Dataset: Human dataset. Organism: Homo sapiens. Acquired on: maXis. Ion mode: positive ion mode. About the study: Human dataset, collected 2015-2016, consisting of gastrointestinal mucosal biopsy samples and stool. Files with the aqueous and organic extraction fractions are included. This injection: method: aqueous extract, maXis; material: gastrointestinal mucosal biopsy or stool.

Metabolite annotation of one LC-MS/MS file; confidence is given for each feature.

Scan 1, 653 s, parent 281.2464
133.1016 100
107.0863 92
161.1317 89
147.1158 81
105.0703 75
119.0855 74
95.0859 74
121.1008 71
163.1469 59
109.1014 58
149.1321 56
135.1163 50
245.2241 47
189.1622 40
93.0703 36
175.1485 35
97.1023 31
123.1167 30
Level 3: C18H32O2 | [M+H]+ | FA 18:2 or isomer. Belongs to fatty acid.
Assigned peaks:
- 93.0703 C7H9+
- 95.0859 C7H11+
- 97.1023 C7H13+
- 105.0703 C8H9+
- 107.0863 C8H11+
- 109.1014 C8H13+
- 119.0855 C9H11+
- 121.1008 C9H13+
- 123.1167 C9H15+
- 133.1016 C10H13+
- 135.1163 C10H15+
- 147.1158 C11H15+
- 149.1321 C11H17+
- 163.1469 C12H19+

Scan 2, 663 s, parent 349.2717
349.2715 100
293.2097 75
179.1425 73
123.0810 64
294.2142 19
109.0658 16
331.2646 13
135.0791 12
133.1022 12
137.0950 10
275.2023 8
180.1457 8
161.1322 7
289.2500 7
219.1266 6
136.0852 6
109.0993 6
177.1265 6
The ion is C22H37O3+. Estimated probability 1.00.
Assigned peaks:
- 109.0658 C7H9O+
- 123.0810 C8H11O+
- 133.1022 C10H13+
- 137.0950 C9H13O+
- 161.1322 C12H17+
- 177.1265 C12H17O+
- 179.1425 C12H19O+
- 275.2023 C18H27O2+
- 293.2097 C18H29O3+
- 331.2646 C22H35O2+
- 349.2715 C22H37O3+ (precursor)

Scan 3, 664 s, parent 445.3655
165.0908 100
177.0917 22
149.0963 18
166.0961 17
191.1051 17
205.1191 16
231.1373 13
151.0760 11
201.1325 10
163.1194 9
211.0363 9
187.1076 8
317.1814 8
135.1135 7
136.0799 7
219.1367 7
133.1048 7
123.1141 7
The ion is C29H49O3+. Class: Prenol lipids. Estimated probability 0.95.
Assigned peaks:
- 149.0963 C10H13O+
- 151.0760 C9H11O2+
- 165.0908 C10H13O2+
- 177.0917 C11H13O2+
- 219.1367 C14H19O2+
- 231.1373 C15H19O2+

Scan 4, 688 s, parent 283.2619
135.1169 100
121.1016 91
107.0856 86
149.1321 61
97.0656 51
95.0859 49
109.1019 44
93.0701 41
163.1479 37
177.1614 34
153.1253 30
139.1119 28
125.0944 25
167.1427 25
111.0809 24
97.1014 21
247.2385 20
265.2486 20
The ion is C18H35O2+. Estimated probability 1.00.
Assigned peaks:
- 93.0701 C7H9+
- 95.0859 C7H11+
- 97.0656 C6H9O+
- 97.1014 C7H13+
- 107.0856 C8H11+
- 109.1019 C8H13+
- 111.0809 C7H11O+
- 121.1016 C9H13+
- 135.1169 C10H15+
- 139.1119 C9H15O+
- 149.1321 C11H17+
- 167.1427 C11H19O+

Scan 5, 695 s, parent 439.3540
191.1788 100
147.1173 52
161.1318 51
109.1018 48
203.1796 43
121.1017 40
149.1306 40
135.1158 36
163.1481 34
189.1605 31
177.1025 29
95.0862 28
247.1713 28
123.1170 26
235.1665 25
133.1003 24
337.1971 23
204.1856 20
The ion is C30H47O2+. Estimated probability 1.00.
Assigned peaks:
- 95.0862 C7H11+
- 109.1018 C8H13+
- 121.1017 C9H13+
- 123.1170 C9H15+
- 133.1003 C10H13+
- 135.1158 C10H15+
- 147.1173 C11H15+
- 161.1318 C12H17+
- 163.1481 C12H19+
- 191.1788 C14H23+
- 203.1796 C15H23+

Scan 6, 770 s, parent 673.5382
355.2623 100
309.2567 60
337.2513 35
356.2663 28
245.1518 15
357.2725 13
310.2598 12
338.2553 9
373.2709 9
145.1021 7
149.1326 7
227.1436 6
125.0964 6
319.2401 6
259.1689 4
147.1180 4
C42H73O6+; most likely C42H72O6 as [M+H]+. No structure assigned. Class: Steroids and steroid derivatives. Estimated probability 0.96.
Structure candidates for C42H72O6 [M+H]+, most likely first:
- CCCCCCC(O)CCCCCCCCCCC(=O)OC1CCC2(C)C(CCC3C2CC(=O)C2(C)C(C(C)CCC(=O)O)CCC32)C1 (in silico) (9%)
- CCCCCCCCC=CCCCCCCCC(=O)OC1CCC2(C)C(C1)CC(O)C1C2CC(O)C2(C)C(C(C)CCC(=O)O)CCC12 (7%)
- something else (84%)
Assigned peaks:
- 125.0964 C8H13O+
- 145.1021 C11H13+
- 147.1180 C11H15+
- 149.1326 C11H17+
- 227.1436 C16H19O+
- 245.1518 C16H21O2+
- 259.1689 C17H23O2+
- 309.2567 C23H33+
- 319.2401 C24H31+
- 337.2513 C24H33O+
- 355.2623 C24H35O2+

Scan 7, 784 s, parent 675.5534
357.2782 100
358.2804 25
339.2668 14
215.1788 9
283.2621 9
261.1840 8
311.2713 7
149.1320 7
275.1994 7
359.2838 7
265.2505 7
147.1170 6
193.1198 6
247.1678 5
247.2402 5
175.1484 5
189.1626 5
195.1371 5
The ion is C42H75O6+. Class: Steroids and steroid derivatives. Estimated probability 0.90.
Assigned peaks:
- 147.1170 C11H15+
- 149.1320 C11H17+
- 175.1484 C13H19+
- 189.1626 C14H21+
- 195.1371 C12H19O2+
- 215.1788 C16H23+
- 247.1678 C16H23O2+
- 247.2402 C18H31+
- 261.1840 C17H25O2+
- 275.1994 C18H27O2+
- 283.2621 C18H35O2+
- 311.2713 C23H35+
- 339.2668 C24H35O+
- 357.2782 C24H37O2+

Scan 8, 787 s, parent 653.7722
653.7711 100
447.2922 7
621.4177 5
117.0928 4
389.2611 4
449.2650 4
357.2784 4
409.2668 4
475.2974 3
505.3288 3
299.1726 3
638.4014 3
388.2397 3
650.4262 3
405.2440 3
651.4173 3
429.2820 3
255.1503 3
No annotation.
